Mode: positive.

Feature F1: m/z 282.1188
strong (>30%): 264.109 [C10H18NO7+ loss of H2O] 246.098 [C10H16NO6+ loss of 2 H2O] 144.066 [C6H10NO3+ loss of C4H10O5] 98.061 [C5H8NO+ loss of C5H12O7] 132.066 [C5H10NO3+ loss of C5H10O5] 72.082 [C4H10N+] 186.077 [C8H12NO4+ loss of C2H8O4] 97.029 [C5H5O2+ loss of C5H15NO6]
medium (5-30%): 282.115 120.066 [C4H10NO3+ loss of C6H10O5] 102.056 [C4H8NO2+ loss of C6H12O6] 86.061 [C4H8NO+ loss of C6H12O7] 74.061 [C3H8NO+] 265.111 116.071 [C5H10NO2+ loss of C5H10O6] 85.029 [C4H5O2+ loss of C6H15NO6] 84.081 [C5H10N+ loss of C5H10O8] 138.055 [C7H8NO2+ loss of C3H12O6] 144.102 [C7H14NO2+ loss of C3H6O6] 70.066 [C4H8N+] 156.066 [C7H10NO3+ loss of C3H10O5] 198.077 [C9H12NO4+ loss of CH8O4]
Interpretation: Ion C10H20NO8+, likely [M+H]+ of C10H19NO8; structure open. RT = 0.7 min.
Candidates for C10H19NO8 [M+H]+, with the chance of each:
  CC(O)C(NCC1(O)OCC(O)C(O)C1O)C(=O)O: 0.09
  CC(O)C(NCC(=O)C(O)C(O)C(O)CO)C(=O)O: 0.06
  CC(O)C(NC(C=O)C(O)C(O)C(O)CO)C(=O)O (in silico): 0.06
  N-(1-Deoxy-1-fructosyl)threonine, CC(O)C(NCC1(O)OC(CO)C(O)C1O)C(=O)O: 0.04
  not listed: 0.75

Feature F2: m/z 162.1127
strong (>30%): 162.113 [C7H16NO3+ (precursor)] 102.092 [C5H12NO+ loss of C2H4O2] 85.029 [C4H5O2+ loss of C3H11NO]
medium (5-30%): 90.056 [C3H8NO2+ loss of C4H8O] 69.034 [C4H5O+ loss of C3H11NO2] 73.066 [C4H9O+ loss of C3H7NO2] 102.056 [C4H8NO2+ loss of C3H8O] 84.082 [C5H10N+ loss of C2H6O3] 55.055 [C4H7+ loss of C3H9NO3] 87.045 [C4H7O2+ loss of C3H9NO] 98.061 [C5H8NO+ loss of C2H8O2] 97.029 73.029 [C3H5O2+ loss of C4H11NO] 60.082 [C3H10N+ loss of C4H6O3] 72.045 [C3H6NO+ loss of C4H10O2] 74.061 [C3H8NO+ loss of C4H8O2] 127.039 103.040 [C4H7O3+ loss of C3H9N] 61.029 [C2H5O2+ loss of C5H11NO] 144.139 117.055 [C5H9O3+ loss of C2H7N]
weak (<5%): 84.045 [C4H6NO+ loss of C3H10O2]
Interpretation: Ion formula C7H16NO3+; adduct and structure open. RT = 0.7 min

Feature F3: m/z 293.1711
strong (>30%): 209.129 [C11H17N2O2+ loss of CH8O4] 70.066 [C4H8N+] 114.092 [C6H12NO+ loss of C6H13NO5] 112.076 [C6H10NO+ loss of C6H15NO5] 293.172 [C12H25N2O6+ (precursor)] 275.161 [C12H23N2O5+ loss of H2O]
medium (5-30%): 276.108 143.118 [C7H15N2O+ loss of C5H10O5] 275.132 210.133 150.092 [C9H12NO+ loss of C3H13NO5] 257.150 72.082 [C4H10N+] 84.081 [C5H10N+] 131.118 [C6H15N2O+ loss of C6H10O5] 72.045 [C3H6NO+] 115.095 132.139 [C7H18NO+ loss of C5H7NO5] 276.140 258.098 239.139 71.069
Interpretation: Ion C12H25N2O6+, likely [M+H]+ of C12H24N2O6; structure open. RT = 0.7 min.
Candidates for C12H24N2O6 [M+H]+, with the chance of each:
  CC(=O)NCCCCNCC(=O)C(O)C(O)C(O)CO (in silico): 0.16
  not listed: 0.84

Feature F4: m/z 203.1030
strong (>30%): 144.066 [C6H10NO3+ loss of C2H5NO] 98.061 [C5H8NO+ loss of C3H7NO3] 84.045 [C4H6NO+ loss of C4H9NO3] 70.066 [C4H8N+ loss of C4H7NO4] 143.091 84.082 [C5H10N+ loss of C3H5NO4] 116.071 [C5H10NO2+ loss of C3H5NO2]
medium (5-30%): 100.076 [C5H10NO+ loss of C3H5NO3] 126.055 [C6H8NO2+ loss of C2H7NO2] 158.082 [C7H12NO3+ loss of CH3NO] 98.097 [C6H12N+ loss of C2H3NO4] 142.087 [C7H12NO2+ loss of CH3NO2] 140.071 [C7H10NO2+ loss of CH5NO2] 203.103 [C8H15N2O4+ (precursor)] 74.024 [C2H4NO2+ loss of C6H11NO2] 138.056 [C7H8NO2+ loss of CH7NO2] 143.118 130.087 [C6H12NO2+ loss of C2H3NO2] 186.113 88.088 157.098 [C7H13N2O2+ loss of CH2O2] 114.092 [C6H12NO+ loss of C2H3NO3]
Interpretation: Ion formula C8H15N2O4+; adduct and structure open. Class: Carboxylic acids and derivatives. RT = 0.7 min

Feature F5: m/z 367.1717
strong (>30%): 85.029 [C4H5O2+] 187.061 [C8H11O5+ loss of C6H16N2O4] 81.034 [C5H5O+] 350.145 283.130 [C13H19N2O5+ loss of CH8O4] 127.040 [C6H7O3+] 69.034 [C4H5O+] 349.162 [C14H25N2O8+ loss of H2O] 109.029 [C6H5O2+] 367.173 [C14H27N2O9+ (precursor)] 97.029 [C5H5O2+] 205.071 [C8H13O6+ loss of C6H14N2O3] 145.050 [C6H9O4+]
medium (5-30%): 142.087 [C7H12NO2+] 82.066 [C5H8N+] 331.150 99.045 [C5H7O2+] 188.092 [C8H14NO4+ loss of C6H13NO5] 84.082 [C5H10N+] 265.119 [C13H17N2O4+ loss of CH10O5] 100.076 [C5H10NO+] 332.134
Interpretation: Ion C14H27N2O9+, likely [M+H]+ of C14H26N2O9; structure open. RT = 0.8 min

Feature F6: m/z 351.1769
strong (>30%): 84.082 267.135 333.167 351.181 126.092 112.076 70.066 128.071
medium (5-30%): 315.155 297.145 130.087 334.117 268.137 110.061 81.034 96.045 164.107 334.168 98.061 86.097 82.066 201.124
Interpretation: Not annotated. RT = 0.8 min

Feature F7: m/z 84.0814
strong (>30%): 84.082 [C5H10N+ (precursor)]
medium (5-30%): 56.050 [C3H6N+ loss of C2H4]
weak (<5%): 67.055 [C5H7+ loss of NH3] 55.055 [C4H7+ loss of CH3N] 57.034 57.054 82.066
Interpretation: Ion formula C5H10N+; adduct and structure open. RT = 0.8 min.
Candidates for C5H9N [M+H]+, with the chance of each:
  Pentanenitrile, CCCCC#N: 0.16
  2-methyl-3-methylideneazetidine, C=C1CNC1C: 0.04
  not listed: 0.80

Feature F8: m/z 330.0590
strong (>30%): 330.060 [C11H17KNO8+ (precursor)]
medium (5-30%): 173.045 [C7H9O5+ loss of C4H8KNO3]
weak (<5%): 312.049 [C11H15KNO7+ loss of H2O] 85.029 [C4H5O2+] 70.066 [C4H8N+] 98.985 [C2H4KO2+] 99.045 [C5H7O2+] 127.039 [C6H7O3+] 55.019 [C3H3O+] 81.034 [C5H5O+] 69.034 [C4H5O+] 97.029 [C5H5O2+]
Interpretation: Ion formula C11H17KNO8+; adduct and structure open. Another ion of the same compound would help confirm this. RT = 0.8 min

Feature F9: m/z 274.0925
strong (>30%): 130.050 [C5H8NO3+ loss of C6H8O4] 97.029 [C5H5O2+ loss of C6H11NO5] 238.072 [C11H12NO5+ loss of 2 H2O] 84.045 [C4H6NO+ loss of C7H10O6]
medium (5-30%): 256.082 [C11H14NO6+ loss of H2O] 226.072 [C10H12NO5+ loss of CH4O2] 142.050 [C6H8NO3+ loss of C5H8O4] 192.066 [C10H10NO3+ loss of CH6O4] 114.056 [C5H8NO2+ loss of C6H8O5] 109.029 [C6H5O2+ loss of C5H11NO5] 274.093 [C11H16NO7+ (precursor)] 164.071 [C9H10NO2+ loss of C2H6O5] 70.066 [C4H8N+] 154.050 [C7H8NO3+ loss of C4H8O4] 256.130 239.075 131.054 127.040 [C6H7O3+ loss of C5H9NO4] 98.032 81.034 [C5H5O+ loss of C6H11NO6] 84.081 [C5H10N+ loss of C6H6O7]
weak (<5%): 146.082 [C6H12NO3+ loss of C5H4O4]
Interpretation: Ion formula C11H16NO7+; adduct and structure open. Class: Carboxylic acids and derivatives. RT = 0.8 min.
Candidates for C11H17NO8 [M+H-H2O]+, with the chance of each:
  N-Fructosyl pyroglutamate, O=C(O)C1CCC(=O)N1CC1(O)OC(CO)C(O)C1O: 0.12
  O=C(O)C1CCC(=O)N1CC1(O)OCC(O)C(O)C1O: 0.07
  O=C(CN1C(=O)CCC1C(=O)O)C(O)C(O)C(O)CO: 0.04
  not listed: 0.77

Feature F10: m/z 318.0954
strong (>30%): 130.087 [C6H12NO2+ loss of C5H9KO5] 318.095 [C11H21KNO7+ (precursor)] 84.082 [C5H10N+]
medium (5-30%): 70.066 [C4H8N+] 158.093 95.061 253.119 190.098 238.120 116.071 [C5H10NO2+] 114.055 [C5H8NO2+] 142.087 [C7H12NO2+ loss of C4H9KO5]
weak (<5%): 112.076 [C6H10NO+] 131.090 97.029 [C5H5O2+] 301.139 110.072
Interpretation: Ion C11H21KNO7+, likely [M+K]+ of C11H21NO7; structure open. Class: Carboxylic acids and derivatives. Another ion of the same compound would help confirm this. RT = 0.8 min

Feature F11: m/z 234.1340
strong (>30%): 216.124 [C10H18NO4+ loss of H2O] 216.088 84.082 [C5H10N+ loss of C5H10O5]
medium (5-30%): 234.134 [C10H20NO5+ (precursor)] 188.092 [C8H14NO4+ loss of C2H6O] 102.056 [C4H8NO2+ loss of C6H12O3] 72.082 [C4H10N+ loss of C6H10O5] 97.029 [C5H5O2+ loss of C5H15NO3] 90.056 [C3H8NO2+ loss of C7H12O3] 217.127 170.082 [C8H12NO3+ loss of C2H8O2] 143.058 98.061 [C5H8NO+ loss of C5H12O4] 174.077 [C7H12NO4+ loss of C3H8O] 127.040 [C6H7O3+ loss of C4H13NO2] 74.061 [C3H8NO+ loss of C7H12O4] 85.029 [C4H5O2+ loss of C6H15NO3] 84.045 [C4H6NO+ loss of C6H14O4] 126.055 [C6H8NO2+ loss of C4H12O3] 88.076 [C4H10NO+ loss of C6H10O4] 198.113 [C10H16NO3+ loss of 2 H2O] 69.034 [C4H5O+ loss of C6H15NO4]
Interpretation: Ion formula C10H20NO5+; adduct and structure open. RT = 0.8 min

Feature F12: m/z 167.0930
strong (>30%): 167.094 [C7H11N4O+ (precursor)] 139.098 [C6H11N4+ loss of CO] 81.046 [C4H5N2+ loss of C3H6N2O] 122.072 [C6H8N3+ loss of CH3NO] 124.040 96.045 [C5H6NO+ loss of C2H5N3]
medium (5-30%): 140.035 150.056 84.961 122.061 74.024 126.056 140.102 150.067 [C7H8N3O+ loss of NH3] 140.083 [C6H10N3O+ loss of HCN]
weak (<5%): 108.045 [C6H6NO+ loss of CH5N3] 94.066 [C6H8N+ loss of CH3N3O] 123.076 102.971 122.097 112.040 109.040 [C5H5N2O+ loss of C2H6N2]
Interpretation: Ion C7H11N4O+, likely [M+H]+ of C7H10N4O; structure open. RT = 0.8 min.
Candidates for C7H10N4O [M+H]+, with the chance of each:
  4-amino-5-formamidomethyl-2-methylpyrimidine, Cc1ncc(CNC=O)c(N)n1: 0.41
  not listed: 0.59

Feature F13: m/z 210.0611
strong (>30%): 129.019 [C5H5O4+ loss of CH7NO3] 176.108 157.014 [C6H5O5+ loss of 2 H2O + NH3] 147.029 [C5H7O5+ loss of CH5NO2] 87.045 [C4H7O2+ loss of C2H5NO5] 110.061
medium (5-30%): 164.071 139.123 194.118 139.003 124.040 84.081 108.045 130.022 193.134 175.024 [C6H7O6+ loss of H2O + NH3] 125.071 96.045 124.076 194.045 122.061 167.155
Interpretation: Ion formula C6H12NO7+; adduct and structure open. RT = 0.8 min.
Candidates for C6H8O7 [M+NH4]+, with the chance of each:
  Citric acid, O=C(O)CC(O)(CC(=O)O)C(=O)O: 0.34
  not listed: 0.66

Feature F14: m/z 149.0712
strong (>30%): 108.045 [C6H6NO+ loss of C2H3N] 126.056
medium (5-30%): 109.048 127.059 104.054 149.072 [C8H9N2O+ (precursor)]
weak (<5%): 56.050 [C3H6N+ loss of C5H3NO]
Interpretation: Ion formula C8H9N2O+; adduct and structure open. RT = 0.8 min

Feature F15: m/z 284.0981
strong (>30%): 127.039 [C6H7O3+ loss of C3H11NO6] 97.029 [C5H5O2+ loss of C4H13NO7] 85.029 [C4H5O2+ loss of C5H13NO7] 109.029 [C6H5O2+ loss of C3H13NO7] 87.045 [C4H7O2+ loss of C5H11NO7] 249.062 [C9H13O8+ loss of H2O + NH3] 145.050 [C6H9O4+ loss of C3H9NO5] 266.140 105.019 [C3H5O4+ loss of C6H13NO5] 69.034 [C4H5O+] 81.034 [C5H5O+]
medium (5-30%): 231.051 [C9H11O7+ loss of 2 H2O + NH3] 87.008 [C3H3O3+ loss of C6H15NO6] 138.056 99.045 [C5H7O2+ loss of C4H11NO7] 72.082 195.114 159.029 [C6H7O5+ loss of C3H11NO4] 70.066 109.077 266.105 110.072
Interpretation: Ion formula C9H18NO9+; adduct and structure open. RT = 0.8 min

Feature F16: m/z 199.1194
strong (>30%): 181.109 [C8H13N4O+ loss of H2O] 199.121 [C8H15N4O2+ (precursor)] 70.066 [C4H8N+ loss of C4H7N3O2] 182.093 [C8H12N3O2+ loss of NH3]
medium (5-30%): 112.051 [C4H6N3O+ loss of C4H9NO] 74.097 [C4H12N+ loss of C4H3N3O2] 154.086 154.098 [C7H12N3O+ loss of CH3NO] 112.076 [C6H10NO+ loss of C2H5N3O] 138.103 [C7H12N3+ loss of CH3NO2] 182.116 84.082 [C5H10N+ loss of C3H5N3O2] 126.092 [C7H12NO+ loss of CH3N3O] 164.071 100.076 [C5H10NO+ loss of C3H5N3O] 182.081 84.045 [C4H6NO+ loss of C4H9N3O] 136.076 94.066 [C6H8N+ loss of C2H7N3O2] 95.061 [C5H7N2+ loss of C3H8N2O2] 140.071 [C7H10NO2+ loss of CH5N3] 113.072 [C5H9N2O+ loss of C3H6N2O]
Interpretation: Ion formula C8H15N4O2+; adduct and structure open. RT = 0.8 min

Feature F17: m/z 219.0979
strong (>30%): 102.056 [C4H8NO2+ loss of C4H7NO3] 84.045 [C4H6NO+ loss of C4H9NO4] 72.082 [C4H10N+ loss of C4H5NO5] 74.061 [C3H8NO+ loss of C5H7NO4] 130.050 [C5H8NO3+ loss of C3H7NO2] 184.097 160.061 [C6H10NO4+ loss of C2H5NO] 202.110 174.113 156.103 148.061 [C5H10NO4+ loss of C3H5NO] 87.045 [C4H7O2+ loss of C4H8N2O3] 155.090
medium (5-30%): 70.066 [C4H8N+ loss of C4H7NO5] 156.066 [C7H10NO3+ loss of CH5NO2] 84.081 [C5H10N+ loss of C3H5NO5] 114.056 [C5H8NO2+ loss of C3H7NO3] 90.056 [C3H8NO2+ loss of C5H7NO3] 88.040 [C3H6NO2+ loss of C5H9NO3] 86.061 [C4H8NO+ loss of C4H7NO4] 130.087 [C6H12NO2+ loss of C2H3NO3] 219.100 [C8H15N2O5+ (precursor)]
Interpretation: Ion C8H15N2O5+, likely [M+H]+ of C8H14N2O5; structure open. RT = 0.9 min.
Candidates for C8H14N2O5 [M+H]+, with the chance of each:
  Alanine glutamate, CC(N)C(=O)NC(CCC(=O)O)C(=O)O: 0.16
  CC(NC(=O)CCC(N)C(=O)O)C(=O)O: 0.10
  5-amino-2-[[(1R)-1-carboxyethyl]amino]-5-oxopentanoic acid, CC(NC(CCC(N)=O)C(=O)O)C(=O)O: 0.05
  N-lactoylglutamine, CC(O)C(=O)NC(CCC(N)=O)C(=O)O: 0.04
  not listed: 0.65

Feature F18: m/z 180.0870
strong (>30%): 85.029 [C4H5O2+ loss of C2H9NO3] 87.045 [C4H7O2+ loss of C2H7NO3] 107.050 127.039 [C6H7O3+ loss of 2 H2O + NH3] 95.061 97.029 [C5H5O2+ loss of CH9NO3] 69.034 [C4H5O+ loss of C2H9NO4] 145.050 [C6H9O4+ loss of H2O + NH3] 70.066 [C4H8N+ loss of C2H6O5]
medium (5-30%): 86.061 [C4H8NO+ loss of C2H6O4] 71.050 [C4H7O+ loss of C2H7NO4] 163.087 112.051 138.103 72.045 [C3H6NO+ loss of C3H8O4] 75.092 134.061 135.092 124.040 137.108 55.018 [C3H3O+ loss of C3H11NO4] 109.076
Interpretation: Ion formula C6H14NO5+; adduct and structure open. RT = 0.9 min

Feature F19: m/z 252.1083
strong (>30%): 150.055 [C8H8NO2+ loss of CH10O5] 234.100 98.985 216.088 [C9H14NO5+ loss of 2 H2O] 102.056 [C4H8NO2+ loss of C5H10O5] 107.050 [C7H7O+ loss of C2H11NO6] 72.082 [C4H10N+ loss of C5H8O7]
medium (5-30%): 87.045 [C4H7O2+ loss of C5H11NO5] 84.082 [C5H10N+ loss of C4H8O7] 235.108 90.056 [C3H8NO2+ loss of C6H10O5] 97.029 [C5H5O2+ loss of C4H13NO5] 85.029 [C4H5O2+ loss of C5H13NO5] 90.092 [C4H12NO+ loss of C5H6O6] 147.113 130.087 [C6H12NO2+ loss of C3H6O5] 188.093 [C8H14NO4+ loss of CH2O2 + H2O] 133.076 175.088 81.034 [C5H5O+ loss of C4H13NO6] 234.136 126.056 [C6H8NO2+ loss of C3H10O5]
Interpretation: Ion C9H18NO7+, likely [M+H]+ of C9H17NO7; structure open. RT = 0.9 min

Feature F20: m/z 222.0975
strong (>30%): 204.087 [C8H14NO5+ loss of H2O] 144.066 [C6H10NO3+ loss of C2H6O3]
medium (5-30%): 97.029 [C5H5O2+ loss of C3H11NO4] 186.077 [C8H12NO4+ loss of 2 H2O] 108.081 [C7H10N+ loss of CH6O6] 72.045 [C3H6NO+ loss of C5H10O5] 85.029 [C4H5O2+ loss of C4H11NO4] 69.034 [C4H5O+ loss of C4H11NO5] 205.093 164.071 222.096 [C8H16NO6+ (precursor)] 109.029 [C6H5O2+ loss of C2H11NO4] 90.056 [C3H8NO2+ loss of C5H8O4] 60.045 [C2H6NO+ loss of C6H10O5] 127.039 [C6H7O3+ loss of C2H9NO3] 81.034 [C5H5O+ loss of C3H11NO5] 73.029 [C3H5O2+ loss of C5H11NO4] 177.066 116.035 [C4H6NO3+ loss of C4H10O3] 87.045 [C4H7O2+ loss of C4H9NO4] 137.071 126.055 [C6H8NO2+ loss of C2H8O4]
Interpretation: Ion C8H16NO6+, likely [M+H]+ of C8H15NO6; structure open. RT = 0.9 min

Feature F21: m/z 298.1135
strong (>30%): 118.087 245.066 [C10H13O7+ loss of 2 H2O + NH3] 84.082 101.024 [C4H5O3+ loss of C6H15NO6] 127.039 [C6H7O3+ loss of C4H13NO6] 101.060 [C5H9O2+ loss of C5H11NO7] 85.029 [C4H5O2+]
medium (5-30%): 145.051 [C6H9O4+ loss of C4H11NO5] 136.062 130.939 70.066 69.034 [C4H5O+] 97.029 [C5H5O2+] 187.002 119.034 [C4H7O4+ loss of C6H13NO5] 281.116 86.061 87.045 [C4H7O2+] 263.077 [C10H15O8+ loss of H2O + NH3] 280.122 109.029 [C6H5O2+ loss of C4H15NO7] 137.071
Interpretation: Ion formula C10H20NO9+; adduct and structure open. RT = 0.9 min

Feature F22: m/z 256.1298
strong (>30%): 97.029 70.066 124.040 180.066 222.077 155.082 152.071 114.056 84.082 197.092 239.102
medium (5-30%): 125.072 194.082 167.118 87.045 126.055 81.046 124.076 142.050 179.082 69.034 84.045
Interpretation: No annotation. RT = 0.9 min

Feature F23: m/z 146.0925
strong (>30%): 146.093 [C5H12N3O2+ (precursor)] 87.045 [C4H7O2+ loss of CH5N3] 86.061 [C4H8NO+ loss of CH4N2O]
medium (5-30%): 104.071 [C4H10NO2+ loss of CH2N2] 60.057 128.082 [C5H10N3O+ loss of H2O] 111.056 [C5H7N2O+ loss of H2O + NH3] 88.048 101.060
weak (<5%): 129.066 [C5H9N2O2+ loss of NH3] 69.034 [C4H5O+ loss of CH7N3O]
Interpretation: [M+H]+, C5H11N3O2, N=C(N)NCCCC(=O)O, 4-guanidinobutanoic acid [level 2] No standard was run, so an isomer is possible. Class: Carboxylic acids and derivatives. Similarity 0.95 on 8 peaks. RT = 0.9 min

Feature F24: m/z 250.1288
strong (>30%): 232.119 [C10H18NO5+ loss of H2O]
medium (5-30%): 214.108 [C10H16NO4+ loss of 2 H2O] 233.122 87.045 [C4H7O2+ loss of C6H13NO4] 250.130 [C10H20NO6+ (precursor)] 98.061 [C5H8NO+ loss of C5H12O5] 88.076 [C4H10NO+ loss of C6H10O5] 86.061 [C4H8NO+ loss of C6H12O5] 128.071 [C6H10NO2+ loss of C4H10O4] 111.044 [C6H7O2+ loss of C4H13NO4] 196.097 [C10H14NO3+ loss of 3 H2O] 72.082 [C4H10N+ loss of C6H10O6] 98.985 112.076 [C6H10NO+ loss of C4H10O5]
Interpretation: Ion C10H20NO6+, likely [M+H]+ of C10H19NO6; structure open. RT = 0.9 min

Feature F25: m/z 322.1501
strong (>30%): 160.097 [C7H14NO3+ loss of C6H10O5] 322.149 [C13H24NO8+ (precursor)] 304.139 84.082 [C5H10N+] 184.079 96.082 [C6H10N+]
medium (5-30%): 142.087 [C7H12NO2+ loss of C6H12O6] 287.125 202.090 85.029 [C4H5O2+] 286.129 [C13H20NO6+ loss of 2 H2O] 239.103 114.092 [C6H12NO+] 184.097 [C9H14NO3+ loss of C4H10O5] 70.066 [C4H8N+] 188.093 [C8H14NO4+ loss of C5H10O4] 154.087 [C8H12NO2+ loss of C5H12O6] 98.097 [C6H12N+] 97.029 [C5H5O2+] 193.098 130.098 122.060 [C7H8NO+]
Interpretation: Ion formula C13H24NO8+; adduct and structure open. RT = 1.0 min

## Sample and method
Organism or sample type: Cyrtopodium glutiniferum
Mass spectrometer: Q Exactive Plus
Preparation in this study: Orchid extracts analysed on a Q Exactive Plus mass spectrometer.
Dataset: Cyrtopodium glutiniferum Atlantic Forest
